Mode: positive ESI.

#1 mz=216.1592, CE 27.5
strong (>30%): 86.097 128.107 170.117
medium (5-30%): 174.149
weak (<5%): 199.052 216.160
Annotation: Fragment formulas: 174.149 C9H20NO2+, 170.117 C9H16NO2+, 128.107 C7H14NO+, 86.097 C5H12N+. C11H21NO3, seen as [M+H]+; assigned to Ethyl 3-(N-butylacetamido)propionate, CCCCN(CCC(=O)OCC)C(C)=O. Class: Carboxylic acids and derivatives.
Possible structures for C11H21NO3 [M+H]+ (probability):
  Ethyl 3-(N-butylacetamido)propionate, CCCCN(CCC(=O)OCC)C(C)=O: 0.96
  not listed: 0.04

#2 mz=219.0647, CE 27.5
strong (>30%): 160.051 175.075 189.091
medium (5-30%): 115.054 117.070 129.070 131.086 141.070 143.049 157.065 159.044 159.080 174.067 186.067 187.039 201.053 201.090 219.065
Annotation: Main product ions: 175.075 C11H11O2+, 159.044 C10H7O2+, 131.086 C10H11+, 115.054 C9H7+. Likely formula C12H10O4 ([M+H]+, ion C12H11O4+).

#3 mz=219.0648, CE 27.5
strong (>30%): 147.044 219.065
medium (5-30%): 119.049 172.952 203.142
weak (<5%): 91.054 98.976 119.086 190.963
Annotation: Main product ions: 147.044 C9H7O2+, 119.049 C8H7O+. Composition C12H11O4+; not identified further. Class: Cinnamic acids and derivatives.

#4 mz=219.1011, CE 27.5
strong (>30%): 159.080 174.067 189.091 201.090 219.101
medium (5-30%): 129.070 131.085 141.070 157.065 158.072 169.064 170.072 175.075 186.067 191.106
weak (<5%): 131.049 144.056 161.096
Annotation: Assigned ions: 201.090 C13H13O2+, 189.091 C12H13O2+, 159.080 C11H11O+. Composition C13H15O3+; not identified further.

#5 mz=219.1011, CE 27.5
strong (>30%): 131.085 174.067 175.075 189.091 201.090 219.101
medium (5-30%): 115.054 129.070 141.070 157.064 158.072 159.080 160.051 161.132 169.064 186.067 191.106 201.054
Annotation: Composition C13H15O3+; not identified further.

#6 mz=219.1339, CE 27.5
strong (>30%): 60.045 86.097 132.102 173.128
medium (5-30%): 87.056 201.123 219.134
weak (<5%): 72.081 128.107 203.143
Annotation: Assigned ions: 86.097 C5H12N+, 60.045 C2H6NO+. Putatively Serylleucine (C9H18N2O4, [M+H]+): OCC(N)C(=O)NC(CC(C)C)C(=O)O Regioisomers cannot be ruled out by MS2. (Carboxylic acids and derivatives).

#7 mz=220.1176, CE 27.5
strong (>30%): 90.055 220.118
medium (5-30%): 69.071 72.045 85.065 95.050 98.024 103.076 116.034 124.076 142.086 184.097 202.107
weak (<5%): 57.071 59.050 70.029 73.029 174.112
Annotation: Fragments: 202.107 C9H16NO4+, 90.055 C3H8NO2+. Level 2: pantothenic acid | C9H17NO5 | [M+H]+ | C(=O)(NCCC(=O)O)C(O)C(C)(C)CO.

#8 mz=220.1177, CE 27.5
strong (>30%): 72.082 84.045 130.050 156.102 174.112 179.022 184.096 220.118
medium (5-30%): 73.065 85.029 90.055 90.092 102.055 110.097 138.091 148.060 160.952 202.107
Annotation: Assigned ions: 156.102 C8H14NO2+, 84.045 C4H6NO+. Likely formula C9H17NO5 ([M+H]+, ion C9H18NO5+). Class: Carboxylic acids and derivatives.
Possible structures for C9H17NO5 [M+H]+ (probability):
  2-(2-hydroxybutylamino)pentanedioic acid, CCC(O)CNC(CCC(=O)O)C(=O)O: 0.11
  CC(O)C(C)NC(CCC(=O)O)C(=O)O (in silico): 0.08
  O=C(O)CCC(NCCCCO)C(=O)O (in silico): 0.03
  not listed: 0.78

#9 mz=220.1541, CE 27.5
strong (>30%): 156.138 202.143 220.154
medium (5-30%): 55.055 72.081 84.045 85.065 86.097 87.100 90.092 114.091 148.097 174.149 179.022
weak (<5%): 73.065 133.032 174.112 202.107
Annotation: Likely formula C10H21NO4 ([M+H]+, ion C10H22NO4+).

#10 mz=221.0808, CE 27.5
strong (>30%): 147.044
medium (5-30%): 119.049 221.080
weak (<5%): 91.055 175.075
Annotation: Main product ions: 175.075 C11H11O2+, 147.044 C9H7O2+, 119.049 C8H7O+. Composition C12H13O4+; not identified further.

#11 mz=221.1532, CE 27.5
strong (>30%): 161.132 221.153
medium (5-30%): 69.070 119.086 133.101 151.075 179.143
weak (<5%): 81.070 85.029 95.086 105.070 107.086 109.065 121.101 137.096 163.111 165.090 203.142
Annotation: Fragment formulas: 179.143 C12H19O+, 161.132 C12H17+, 151.075 C9H11O2+, 133.101 C10H13+, 119.086 C9H11+, 69.070 C5H9+. Composition C14H21O2+; not identified further.

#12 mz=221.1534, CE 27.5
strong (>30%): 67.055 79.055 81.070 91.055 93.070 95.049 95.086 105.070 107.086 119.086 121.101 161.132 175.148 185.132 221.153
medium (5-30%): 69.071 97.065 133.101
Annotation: Peaks explained: 119.086 C9H11+, 107.086 C8H11+, 95.049 C6H7O+, 93.070 C7H9+, 81.070 C6H9+, 79.055 C6H7+. Composition C14H21O2+; not identified further.

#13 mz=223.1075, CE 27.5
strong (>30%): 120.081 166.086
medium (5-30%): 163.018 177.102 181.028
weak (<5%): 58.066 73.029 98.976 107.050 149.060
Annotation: Fragments: 166.086 C9H12NO2+, 120.081 C8H10N+. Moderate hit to Glycyl-L-phenylalanine, NCC(=O)NC(Cc1ccccc1)C(=O)O; C11H14N2O3 as [M+H]+. The formula is firmer than the structure.

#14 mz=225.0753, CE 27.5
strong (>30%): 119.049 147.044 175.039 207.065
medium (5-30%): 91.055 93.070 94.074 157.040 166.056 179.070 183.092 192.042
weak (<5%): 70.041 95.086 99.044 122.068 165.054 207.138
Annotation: Neutral losses: H2O (water) to 207.065. Marker ions: 147.044 coumaroyl acylium. [M+H]+ of Sinapic acid (C11H12O5); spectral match. COc1cc(C=CC(=O)O)cc(OC)c1O.

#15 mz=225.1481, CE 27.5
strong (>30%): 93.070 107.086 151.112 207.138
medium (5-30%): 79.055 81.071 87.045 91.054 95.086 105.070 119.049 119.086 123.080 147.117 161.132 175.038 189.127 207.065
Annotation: Assigned ions: 207.138 C13H19O2+, 151.112 C10H15O+. Likely formula C13H20O3 ([M+H]+, ion C13H21O3+).

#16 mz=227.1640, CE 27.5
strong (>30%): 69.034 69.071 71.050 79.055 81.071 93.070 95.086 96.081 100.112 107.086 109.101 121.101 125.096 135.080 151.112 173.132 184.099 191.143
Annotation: Main product ions: 191.143 C13H19O+, 109.101 C8H13+, 107.086 C8H11+, 95.086 C7H11+, 81.071 C6H9+, 69.071 C5H9+. Likely formula C13H22O3 ([M+H]+, ion C13H23O3+).

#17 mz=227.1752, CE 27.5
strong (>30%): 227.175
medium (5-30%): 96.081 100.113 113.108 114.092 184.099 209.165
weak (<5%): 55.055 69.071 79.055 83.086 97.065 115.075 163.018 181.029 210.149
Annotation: Composition C12H23N2O2+; not identified further.

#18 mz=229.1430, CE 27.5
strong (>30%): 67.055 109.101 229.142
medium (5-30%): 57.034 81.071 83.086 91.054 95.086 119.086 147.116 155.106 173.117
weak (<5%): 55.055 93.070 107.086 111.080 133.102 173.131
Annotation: Assigned ions: 173.117 C9H17O3+, 119.086 C9H11+, 109.101 C8H13+, 81.071 C6H9+, 67.055 C5H7+, 57.034 C3H5O+. Likely formula C12H20O4 ([M+H]+, ion C12H21O4+).

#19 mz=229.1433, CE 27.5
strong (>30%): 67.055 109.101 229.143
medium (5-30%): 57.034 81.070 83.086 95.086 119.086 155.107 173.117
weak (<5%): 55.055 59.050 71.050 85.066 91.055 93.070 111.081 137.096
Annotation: Peaks explained: 109.101 C8H13+, 67.055 C5H7+. Likely formula C12H20O4 ([M+H]+, ion C12H21O4+).

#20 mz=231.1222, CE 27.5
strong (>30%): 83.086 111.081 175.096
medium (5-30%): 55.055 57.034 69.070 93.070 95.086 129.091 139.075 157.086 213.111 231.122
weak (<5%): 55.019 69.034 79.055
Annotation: Fragments: 175.096 C8H15O4+, 157.086 C8H13O3+, 111.081 C7H11O+, 83.086 C6H11+, 69.070 C5H9+, 55.055 C4H7+. Composition C11H19O5+; not identified further.
Possible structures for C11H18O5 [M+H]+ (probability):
  8-(oxiran-2-ylmethoxy)-8-oxooctanoic acid, O=C(O)CCCCCCC(=O)OCC1CO1: 0.24
  O=C1CCCCCCC(=O)OC(CO)CO1 (in silico): 0.03
  not listed: 0.73

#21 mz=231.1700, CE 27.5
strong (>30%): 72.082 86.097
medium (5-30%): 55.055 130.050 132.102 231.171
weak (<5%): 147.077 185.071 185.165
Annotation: Fragments: 86.097 C5H12N+, 72.082 C4H10N+, 55.055 C4H7+. Likely formula C11H22N2O3 ([M+H]+, ion C11H23N2O3+).
Possible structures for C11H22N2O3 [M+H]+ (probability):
  Valylleucine, CC(C)CC(NC(=O)C(N)C(C)C)C(=O)O: 0.08
  ValylIsoleucine, CCC(C)C(NC(=O)C(N)C(C)C)C(=O)O: 0.05
  not listed: 0.87

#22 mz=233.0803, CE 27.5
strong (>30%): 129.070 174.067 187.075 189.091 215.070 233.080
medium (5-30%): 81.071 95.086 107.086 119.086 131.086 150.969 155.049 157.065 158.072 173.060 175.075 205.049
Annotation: Peaks explained: 215.070 C13H11O3+, 189.091 C12H13O2+, 187.075 C12H11O2+, 129.070 C10H9+. Likely formula C13H12O4 ([M+H]+, ion C13H13O4+).

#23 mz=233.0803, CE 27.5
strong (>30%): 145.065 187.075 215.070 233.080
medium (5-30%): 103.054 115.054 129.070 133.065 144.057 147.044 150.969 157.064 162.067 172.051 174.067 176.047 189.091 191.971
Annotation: Main product ions: 215.070 C13H11O3+, 187.075 C12H11O2+, 145.065 C10H9O+. Likely formula C13H12O4 ([M+H]+, ion C13H13O4+).

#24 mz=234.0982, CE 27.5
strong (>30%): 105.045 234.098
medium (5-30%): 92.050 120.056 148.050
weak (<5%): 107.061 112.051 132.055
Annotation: Fragment formulas: 148.050 C7H6N3O+, 105.045 C6H5N2+. Composition C10H12N5O2+; not identified further.

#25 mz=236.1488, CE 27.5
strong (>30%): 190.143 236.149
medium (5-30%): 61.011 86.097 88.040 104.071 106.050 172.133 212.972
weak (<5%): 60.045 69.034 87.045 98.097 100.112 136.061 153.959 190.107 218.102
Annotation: Fragments: 190.143 C9H20NO3+, 172.133 C9H18NO2+, 104.071 C4H10NO2+. Likely formula C10H21NO5 ([M+H]+, ion C10H22NO5+).
Possible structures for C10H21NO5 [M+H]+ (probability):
  CC(C)CC(NCC(O)C(O)CO)C(=O)O: 0.07
  CCC(C)C(NCC(O)C(O)CO)C(=O)O: 0.06
  not listed: 0.87

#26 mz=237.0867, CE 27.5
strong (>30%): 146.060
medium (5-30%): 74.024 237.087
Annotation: Fragment formulas: 146.060 C9H8NO+, 74.024 C2H4NO2+. Composition C11H13N2O4+; not identified further.
Possible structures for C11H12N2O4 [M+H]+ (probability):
  3-(3-hydroxy-2-oxo-2,3-dihydro-1H-indol-3-yl)-alanine, NC(CC1(O)C(=O)Nc2ccccc21)C(=O)O: 0.34
  O=C(O)C(Cc1c[nH]c2ccc(O)cc12)NO: 0.06
  Formylkynurenine, NC(CC(=O)c1ccccc1NC=O)C(=O)O: 0.04
  not listed: 0.56

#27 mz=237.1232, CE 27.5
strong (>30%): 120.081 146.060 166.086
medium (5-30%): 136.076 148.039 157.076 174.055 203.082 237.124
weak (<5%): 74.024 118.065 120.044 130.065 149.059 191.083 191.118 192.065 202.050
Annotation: Fragment formulas: 146.060 C9H8NO+, 120.081 C8H10N+. Likely formula C12H16N2O3 ([M+H]+, ion C12H17N2O3+).

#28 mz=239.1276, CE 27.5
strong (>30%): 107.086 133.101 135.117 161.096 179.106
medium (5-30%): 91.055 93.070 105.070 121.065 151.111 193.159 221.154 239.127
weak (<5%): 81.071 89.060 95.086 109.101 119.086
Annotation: Likely formula C13H18O4 ([M+H]+, ion C13H19O4+).
Possible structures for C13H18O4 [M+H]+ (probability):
  CC(=O)OC1CC(C)(C)C2=CC(=O)OC2(C)C1 (in silico): 0.17
  CC(=O)OC1CCC2(C)OC(=O)C=C2C1(C)C: 0.08
  not listed: 0.75

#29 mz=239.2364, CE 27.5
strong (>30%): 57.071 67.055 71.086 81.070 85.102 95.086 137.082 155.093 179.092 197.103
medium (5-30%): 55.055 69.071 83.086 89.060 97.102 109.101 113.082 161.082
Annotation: Peaks explained: 71.086 C5H11+, 57.071 C4H9+. Composition C16H31O+; not identified further. Class: Fatty Acyls.

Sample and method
Species named by the depositors: Oryza sativa
Instrument: Q Exactive
Study: Reference metabolome of Oryza sativa, several tissues, redundant spectra removed
